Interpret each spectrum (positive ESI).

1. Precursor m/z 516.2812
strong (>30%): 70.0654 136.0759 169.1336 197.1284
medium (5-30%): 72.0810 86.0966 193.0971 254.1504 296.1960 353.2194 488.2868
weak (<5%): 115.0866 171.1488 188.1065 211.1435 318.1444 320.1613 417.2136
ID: Likely formula C26H37N5O6 ([M+H]+, ion C26H38N5O6+). Likely class: Carboxylic acids and derivatives. Confidence 0.97. Observed at 3.1 min.
Fragment ions: 488.2868 C25H38N5O5+ (CO lost); 417.2136 C21H29N4O5+ (C5H9NO lost); 353.2194 C17H29N4O4+ (C9H9NO2 lost); 320.1613 C16H22N3O4+ (C10H16N2O2 lost); 318.1444 C16H20N3O4+ (C10H18N2O2 lost); 296.1960 C15H26N3O3+; 254.1504 C12H20N3O3+; 211.1435 C11H19N2O2+; 197.1284 C10H17N2O2+; 193.0971 C10H13N2O2+; 188.1065 C12H14NO+; 169.1336 C9H17N2O+; 136.0759 C8H10NO+; 115.0866 C5H11N2O+; 86.0966 C5H12N+; 72.0810 C4H10N+; 70.0654 C4H8N+

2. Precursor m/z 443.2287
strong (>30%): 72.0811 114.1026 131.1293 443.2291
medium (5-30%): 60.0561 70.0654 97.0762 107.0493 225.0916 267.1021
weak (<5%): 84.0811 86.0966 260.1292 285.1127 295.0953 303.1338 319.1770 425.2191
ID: Likely formula C23H30N4O5 ([M+H]+, ion C23H31N4O5+). Confidence 0.99. Observed at 3.1 min.
Fragment ions: 443.2291 precursor; 425.2191 C23H29N4O4+ (H2O lost); 319.1770 C16H23N4O3+ (C7H8O2 lost); 303.1338 C16H19N2O4+ (C7H12N2O lost); 285.1127 C17H17O4+ (C6H14N4O lost); 267.1021 C17H15O3+ (C6H16N4O2 lost); 225.0916 C15H13O2+; 131.1293 C5H15N4+; 114.1026 C5H12N3+; 107.0493 C7H7O+; 97.0762 C5H9N2+; 86.0966 C5H12N+; 72.0811 C4H10N+; 70.0654 C4H8N+

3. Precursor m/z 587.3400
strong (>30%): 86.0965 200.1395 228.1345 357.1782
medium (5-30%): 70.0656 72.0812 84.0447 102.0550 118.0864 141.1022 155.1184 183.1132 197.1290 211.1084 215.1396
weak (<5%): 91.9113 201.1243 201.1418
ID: Likely formula C26H46N6O9 ([M+H]+, ion C26H47N6O9+). Likely class: Carboxylic acids and derivatives. Confidence 0.93. Observed at 3.1 min.
Fragment ions: 228.1345 C10H18N3O3+; 215.1396 C10H19N2O3+; 211.1084 C10H15N2O3+; 200.1395 C9H18N3O2+; 197.1290 C10H17N2O2+; 183.1132 C9H15N2O2+; 155.1184 C8H15N2O+; 141.1022 C7H13N2O+; 118.0864 C5H12NO2+; 102.0550 C4H8NO2+; 86.0965 C5H12N+; 84.0447 C4H6NO+; 72.0812 C4H10N+; 70.0656 C4H8N+

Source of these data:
Organism or sample type: Mus musculus
MS platform: Q Exactive
Study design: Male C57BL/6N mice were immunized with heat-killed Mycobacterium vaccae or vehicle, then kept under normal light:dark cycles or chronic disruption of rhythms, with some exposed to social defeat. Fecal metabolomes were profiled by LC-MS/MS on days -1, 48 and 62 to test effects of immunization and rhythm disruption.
Sample metadata: time: day 48; strain: C57BL/6N; treatment: vehicle (borate-buffered saline); latitude and longitude as deposited: 40.10 N, 107.25 W; setting: normal light:dark cycle; method: C18 reverse phase, positive mode, Q Exactive; material: feces; social defeat: SHC
Title: ONR Primary - Stool
